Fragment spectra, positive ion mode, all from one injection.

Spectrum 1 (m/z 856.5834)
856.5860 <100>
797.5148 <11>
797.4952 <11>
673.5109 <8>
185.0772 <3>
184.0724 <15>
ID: The ion is C48H84NNaO8P+. Likely class: Glycerophospholipids. Another ion of the same compound would help confirm this. It comes off at 407 s.
Fragment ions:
  184.0724 = C9H12O4+•
  797.5148 = C45H75NaO8P+ (loss of C3H9N)
  856.5860 = C48H84NNaO8P+ (precursor)

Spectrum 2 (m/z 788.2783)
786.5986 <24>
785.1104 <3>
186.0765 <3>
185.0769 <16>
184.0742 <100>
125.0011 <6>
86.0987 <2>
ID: No confident match or formula. It comes off at 405 s.

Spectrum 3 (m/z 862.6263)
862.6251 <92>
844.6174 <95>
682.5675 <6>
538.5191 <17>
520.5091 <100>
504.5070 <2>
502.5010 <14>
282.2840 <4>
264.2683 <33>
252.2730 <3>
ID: [M+H]+ of Hex2Cer 18:1;O2/16:0, C46H87NO13; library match, given at the level the spectrum supports. It comes off at 354 s.
Fragment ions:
  264.2683 = C18H34N+
  502.5010 = C34H64NO+
  520.5091 = C34H66NO2+
  538.5191 = C34H68NO3+
  844.6174 = C46H86NO12+ (loss of H2O)
  862.6251 = C46H88NO13+ (precursor)

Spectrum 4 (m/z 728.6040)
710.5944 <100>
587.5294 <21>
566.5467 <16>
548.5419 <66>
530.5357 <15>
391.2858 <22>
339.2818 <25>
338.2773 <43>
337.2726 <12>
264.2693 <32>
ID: Level 3: HexCer 18:1;O2/18:0 | C42H81NO8 | [M+H]+. Double-bond positions are not determined. It comes off at 407 s.
Fragment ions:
  264.2693 = C18H34N+
  391.2858 = C24H39O4+
  548.5419 = C36H70NO2+
  710.5944 = C42H80NO7+ (loss of H2O)

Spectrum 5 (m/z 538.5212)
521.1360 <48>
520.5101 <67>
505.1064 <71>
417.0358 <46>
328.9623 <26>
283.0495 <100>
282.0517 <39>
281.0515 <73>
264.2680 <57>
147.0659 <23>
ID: ceramide; Cer 18:1;O2/16:0; C34H67NO3; [M+H]+. It comes off at 410 s.
Fragment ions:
  264.2680 = C18H34N+
  520.5101 = C34H66NO2+ (loss of H2O)

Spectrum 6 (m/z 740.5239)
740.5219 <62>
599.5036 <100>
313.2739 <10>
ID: The ion is C41H75NO8P+. It comes off at 382 s.
Fragment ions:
  313.2739 = C19H37O3+
  599.5036 = C39H67O4+
  740.5219 = C41H75NO8P+ (precursor)

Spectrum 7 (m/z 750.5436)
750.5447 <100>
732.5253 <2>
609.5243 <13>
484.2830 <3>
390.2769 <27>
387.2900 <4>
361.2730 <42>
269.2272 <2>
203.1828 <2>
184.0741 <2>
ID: The ion is C43H77NO7P+. It comes off at 408 s.
Fragment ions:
  184.0741 = C5H15NO4P+
  269.2272 = C20H29+
  361.2730 = C23H37O3+
  387.2900 = C25H39O3+
  390.2769 = C20H41NO4P+
  484.2830 = C25H43NO6P+
  609.5243 = C41H69O3+
  750.5447 = C43H77NO7P+ (precursor)

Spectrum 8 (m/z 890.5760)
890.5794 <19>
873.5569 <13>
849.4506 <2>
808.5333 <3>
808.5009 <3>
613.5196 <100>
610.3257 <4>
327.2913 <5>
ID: Level 3: PI 37:4 | C46H81O13P | [M+NH4]+. It comes off at 336 s.
Fragment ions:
  327.2913 = C20H39O3+
  613.5196 = C40H69O4+
  890.5794 = C46H85NO13P+ (precursor)

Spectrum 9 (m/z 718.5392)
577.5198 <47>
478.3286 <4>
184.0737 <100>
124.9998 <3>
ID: The ion is C39H77NO8P+. It comes off at 411 s.
Fragment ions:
  184.0737 = C5H15NO4P+
  577.5198 = C37H69O4+

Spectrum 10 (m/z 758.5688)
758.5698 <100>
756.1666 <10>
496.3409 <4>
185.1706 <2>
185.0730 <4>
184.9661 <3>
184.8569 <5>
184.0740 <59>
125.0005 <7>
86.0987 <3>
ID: PC 34:2, C42H80NO8P, [M+H]+; phosphatidylcholine by its class-specific fragments. It comes off at 371 s.
Fragment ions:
  125.0005 = C2H6O4P+
  184.0740 = C5H15NO4P+
  496.3409 = C24H51NO7P+
  758.5698 = C42H81NO8P+ (precursor)

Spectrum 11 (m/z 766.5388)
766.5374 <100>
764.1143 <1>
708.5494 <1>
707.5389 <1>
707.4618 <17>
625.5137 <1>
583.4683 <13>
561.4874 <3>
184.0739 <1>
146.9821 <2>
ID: Ion C41H78NNaO8P+, likely [M+Na]+ of C41H78NO8P; structure open. Likely class: Glycerophospholipids. It comes off at 355 s.
Fragment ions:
  146.9821 = C2H5NaO4P+
  707.4618 = C38H69NaO8P+ (loss of C3H9N)
  766.5374 = C41H78NNaO8P+ (precursor)

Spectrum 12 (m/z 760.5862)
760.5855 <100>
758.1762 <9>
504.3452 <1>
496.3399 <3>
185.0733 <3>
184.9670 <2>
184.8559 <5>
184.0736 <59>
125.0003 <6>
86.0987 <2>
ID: Fragments are those of a phosphatidylcholine. Mass fits PC 34:1, C42H82NO8P, as [M+H]+. It comes off at 395 s.
Fragment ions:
  125.0003 = C2H6O4P+
  184.0736 = C5H15NO4P+
  496.3399 = C24H51NO7P+
  760.5855 = C42H83NO8P+ (precursor)

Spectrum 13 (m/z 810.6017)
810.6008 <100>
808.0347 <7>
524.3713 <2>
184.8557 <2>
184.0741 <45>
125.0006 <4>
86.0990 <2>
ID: Lipid: PC 38:4 (C46H84NO8P, [M+H]+). It comes off at 408 s.
Fragment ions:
  125.0006 = C2H6O4P+
  184.0741 = C5H15NO4P+
  524.3713 = C26H55NO7P+
  810.6008 = C46H85NO8P+ (precursor)

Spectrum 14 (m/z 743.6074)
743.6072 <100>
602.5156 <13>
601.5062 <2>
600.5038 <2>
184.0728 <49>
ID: sphingomyelin; SM 37:2;O2; C42H83N2O6P; [M+H]+. Only the total of carbons and double bonds is known. It comes off at 380 s.
Fragment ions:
  184.0728 = C5H15NO4P+
  743.6072 = C42H84N2O6P+ (precursor)

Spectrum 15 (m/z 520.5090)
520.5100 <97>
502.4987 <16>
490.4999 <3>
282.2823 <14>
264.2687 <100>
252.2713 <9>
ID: The ion is C34H66NO2+. It comes off at 352 s.
Fragment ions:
  264.2687 = C18H34N+
  502.4987 = C34H64NO+ (loss of H2O)
  520.5100 = C34H66NO2+ (precursor)

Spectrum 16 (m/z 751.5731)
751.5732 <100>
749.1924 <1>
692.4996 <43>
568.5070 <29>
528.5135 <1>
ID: [M+Na]+ of SM 36:2;O2, C41H81N2O6P. It comes off at 358 s.
Fragment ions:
  692.4996 = C38H72NNaO6P+ (loss of C3H9N)
  751.5732 = C41H81N2NaO6P+ (precursor)

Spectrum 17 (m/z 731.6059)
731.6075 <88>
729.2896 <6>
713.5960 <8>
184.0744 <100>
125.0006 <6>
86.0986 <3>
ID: [M+H]+ of SM 36:1;O2, C41H83N2O6P (rule-based lipid annotation). It comes off at 388 s.
Fragment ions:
  125.0006 = C2H6O4P+
  184.0744 = C5H15NO4P+
  713.5960 = C41H82N2O5P+ (loss of H2O)
  731.6075 = C41H84N2O6P+ (precursor)

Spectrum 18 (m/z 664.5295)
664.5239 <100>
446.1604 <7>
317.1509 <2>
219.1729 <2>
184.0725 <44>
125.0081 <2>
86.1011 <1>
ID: [M+H]+ of PC O-28:0, C36H74NO7P (rule-based lipid annotation). It comes off at 340 s.
Fragment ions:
  184.0725 = C9H12O4+•
  317.1509 = C15H26O5P+
  664.5239 = C36H75NO7P+ (precursor)

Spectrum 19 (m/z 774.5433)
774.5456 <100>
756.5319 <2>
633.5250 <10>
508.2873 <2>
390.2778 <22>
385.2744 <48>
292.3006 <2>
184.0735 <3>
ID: The ion is C45H77NO7P+. Likely class: Glycerophospholipids. It comes off at 399 s.
Fragment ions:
  184.0735 = C5H15NO4P+
  385.2744 = C25H37O3+
  633.5250 = C43H69O3+
  774.5456 = C45H77NO7P+ (precursor)

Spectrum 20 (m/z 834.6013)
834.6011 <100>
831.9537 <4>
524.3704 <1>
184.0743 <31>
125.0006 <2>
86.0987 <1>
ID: [M+H]+ of PC 40:6, C48H84NO8P (rule-based lipid annotation). It comes off at 404 s.
Fragment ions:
  125.0006 = C2H6O4P+
  184.0743 = C5H15NO4P+
  834.6011 = C48H85NO8P+ (precursor)

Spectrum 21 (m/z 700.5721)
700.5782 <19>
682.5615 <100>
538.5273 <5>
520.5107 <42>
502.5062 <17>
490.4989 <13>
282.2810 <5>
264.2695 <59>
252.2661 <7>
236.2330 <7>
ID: HexCer 18:1;O2/16:0, C40H77NO8, [M+H]+; hexosylceramide by its class-specific fragments. Double-bond positions are not determined. It comes off at 370 s.
Fragment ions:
  264.2695 = C18H34N+
  282.2810 = C18H36NO+
  490.4989 = C33H64NO+
  520.5107 = C34H66NO2+
  682.5615 = C40H76NO7+ (loss of H2O)
  700.5782 = C40H78NO8+ (precursor)

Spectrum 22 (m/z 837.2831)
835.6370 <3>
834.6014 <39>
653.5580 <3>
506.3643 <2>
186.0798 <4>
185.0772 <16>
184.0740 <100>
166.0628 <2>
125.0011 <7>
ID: Not annotated. It comes off at 404 s.

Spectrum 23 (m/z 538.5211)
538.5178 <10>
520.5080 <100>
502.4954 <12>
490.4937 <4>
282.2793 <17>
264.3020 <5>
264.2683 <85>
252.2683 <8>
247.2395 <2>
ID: Level 3: Cer 18:1;O2/16:0 | C34H67NO3 | [M+H]+. It comes off at 352 s.
Fragment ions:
  252.2683 = C17H34N+
  264.2683 = C18H34N+
  282.2793 = C18H36NO+
  520.5080 = C34H66NO2+ (loss of H2O)
  538.5178 = C34H68NO3+ (precursor)

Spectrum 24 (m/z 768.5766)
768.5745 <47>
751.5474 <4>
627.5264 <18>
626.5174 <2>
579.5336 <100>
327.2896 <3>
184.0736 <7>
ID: PG 34:0, C40H79O10P, [M+NH4]+; phosphatidylglycerol (or its isomer BMP) by its class-specific fragments. It comes off at 383 s.
Fragment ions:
  579.5336 = C37H71O4+
  768.5745 = C40H83NO10P+ (precursor)

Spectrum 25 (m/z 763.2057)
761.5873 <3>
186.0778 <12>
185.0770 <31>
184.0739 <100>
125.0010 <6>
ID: Unassigned. It comes off at 398 s.

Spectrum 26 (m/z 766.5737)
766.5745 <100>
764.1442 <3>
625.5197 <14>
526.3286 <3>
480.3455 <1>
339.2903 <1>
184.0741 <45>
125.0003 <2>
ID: Lipid: PC O-36:5 (C44H80NO7P, [M+H]+). It comes off at 388 s.
Fragment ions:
  184.0741 = C5H15NO4P+
  526.3286 = C28H49NO6P+
  766.5745 = C44H81NO7P+ (precursor)

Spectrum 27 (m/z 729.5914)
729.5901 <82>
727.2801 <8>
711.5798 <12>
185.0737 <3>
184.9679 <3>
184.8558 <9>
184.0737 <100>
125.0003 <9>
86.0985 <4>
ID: sphingomyelin; SM 36:2;O2; C41H81N2O6P; [M+H]+. It comes off at 358 s.
Fragment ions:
  125.0003 = C2H6O4P+
  184.0737 = C5H15NO4P+
  711.5798 = C41H80N2O5P+ (loss of H2O)
  729.5901 = C41H82N2O6P+ (precursor)

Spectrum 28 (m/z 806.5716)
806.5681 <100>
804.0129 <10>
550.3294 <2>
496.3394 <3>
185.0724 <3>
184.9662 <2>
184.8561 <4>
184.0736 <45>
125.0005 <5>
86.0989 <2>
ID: phosphatidylcholine; PC 38:6; C46H80NO8P; [M+H]+. It comes off at 363 s.
Fragment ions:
  125.0005 = C2H6O4P+
  184.0736 = C5H15NO4P+
  496.3394 = C24H51NO7P+
  806.5681 = C46H81NO8P+ (precursor)

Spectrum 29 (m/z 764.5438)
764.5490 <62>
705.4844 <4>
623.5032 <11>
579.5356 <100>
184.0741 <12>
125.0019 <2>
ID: phosphatidylserine; PS 34:0; C40H78NO10P; [M+H]+. It comes off at 388 s.
Fragment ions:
  579.5356 = C37H71O4+
  623.5032 = C34H72O7P+
  764.5490 = C40H79NO10P+ (precursor)

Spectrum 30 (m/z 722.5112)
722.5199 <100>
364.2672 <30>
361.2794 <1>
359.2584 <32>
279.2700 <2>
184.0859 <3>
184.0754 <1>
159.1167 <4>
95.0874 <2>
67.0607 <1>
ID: No annotation. It comes off at 380 s.

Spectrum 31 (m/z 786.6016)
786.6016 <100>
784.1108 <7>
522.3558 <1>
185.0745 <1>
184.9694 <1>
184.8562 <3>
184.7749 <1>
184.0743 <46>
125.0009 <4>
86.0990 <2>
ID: Level 3: PC 36:2 | C44H84NO8P | [M+H]+. It comes off at 405 s.
Fragment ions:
  125.0009 = C2H6O4P+
  184.0743 = C5H15NO4P+
  786.6016 = C44H85NO8P+ (precursor)

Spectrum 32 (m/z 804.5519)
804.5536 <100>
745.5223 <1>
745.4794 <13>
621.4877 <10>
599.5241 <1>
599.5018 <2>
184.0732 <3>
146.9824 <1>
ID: Ion C44H80NNaO8P+, likely [M+Na]+ of C44H80NO8P; structure open. It comes off at 361 s.
Fragment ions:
  146.9824 = C2H5NaO4P+
  745.4794 = C41H71NaO8P+ (loss of C3H9N)
  804.5536 = C44H80NNaO8P+ (precursor)

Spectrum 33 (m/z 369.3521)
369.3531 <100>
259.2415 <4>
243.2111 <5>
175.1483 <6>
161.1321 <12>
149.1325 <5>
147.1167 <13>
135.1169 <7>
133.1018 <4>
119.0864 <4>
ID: The ion is C27H45+. It comes off at 357 s.
Fragment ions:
  119.0864 = C9H11+
  133.1018 = C10H13+
  135.1169 = C10H15+
  147.1167 = C11H15+
  149.1325 = C11H17+
  161.1321 = C12H17+
  175.1483 = C13H19+
  243.2111 = C18H27+
  259.2415 = C19H31+
  369.3531 = C27H45+ (precursor)

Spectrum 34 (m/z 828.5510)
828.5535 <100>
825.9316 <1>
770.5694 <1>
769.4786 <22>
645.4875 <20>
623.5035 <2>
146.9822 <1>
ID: Ion C46H80NNaO8P+, likely [M+Na]+ of C46H80NO8P; structure open. It comes off at 362 s.
Fragment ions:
  146.9822 = C2H5NaO4P+
  769.4786 = C43H71NaO8P+ (loss of C3H9N)
  828.5535 = C46H80NNaO8P+ (precursor)

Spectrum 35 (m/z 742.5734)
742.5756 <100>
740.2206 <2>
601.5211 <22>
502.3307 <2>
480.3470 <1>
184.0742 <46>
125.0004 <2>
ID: ether phosphatidylcholine; PC O-34:3; C42H80NO7P; [M+H]+. Only the total of carbons and double bonds is known. It comes off at 390 s.
Fragment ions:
  184.0742 = C5H15NO4P+
  502.3307 = C26H49NO6P+
  601.5211 = C39H69O4+
  742.5756 = C42H81NO7P+ (precursor)

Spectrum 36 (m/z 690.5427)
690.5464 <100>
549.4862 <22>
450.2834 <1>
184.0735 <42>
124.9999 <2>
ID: ether phosphatidylcholine; PC O-30:1; C38H76NO7P; [M+H]+. It comes off at 375 s.
Fragment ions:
  124.9999 = C2H6O4P+
  184.0735 = C5H15NO4P+
  549.4862 = C35H65O4+
  690.5464 = C38H77NO7P+ (precursor)

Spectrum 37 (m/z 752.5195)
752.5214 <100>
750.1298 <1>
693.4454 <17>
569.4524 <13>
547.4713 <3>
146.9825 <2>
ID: Ion C40H76NNaO8P+, likely [M+Na]+ of C40H76NO8P; structure open. Likely class: Glycerophospholipids. It comes off at 335 s.
Fragment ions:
  146.9825 = C2H5NaO4P+
  693.4454 = C37H67NaO8P+ (loss of C3H9N)
  752.5214 = C40H76NNaO8P+ (precursor)

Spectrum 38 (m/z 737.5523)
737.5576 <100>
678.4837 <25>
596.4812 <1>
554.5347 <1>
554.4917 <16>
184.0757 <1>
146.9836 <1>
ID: Ion C40H79N2NaO6P+, likely [M+Na]+ of C40H79N2O6P; structure open. It comes off at 340 s.
Fragment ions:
  184.0757 = C12H10NO+
  678.4837 = C37H70NNaO6P+ (loss of C3H9N)
  737.5576 = C40H79N2NaO6P+ (precursor)

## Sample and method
Source: Homo sapiens
Sample: material: plasma; method: QTOF positive mode
Data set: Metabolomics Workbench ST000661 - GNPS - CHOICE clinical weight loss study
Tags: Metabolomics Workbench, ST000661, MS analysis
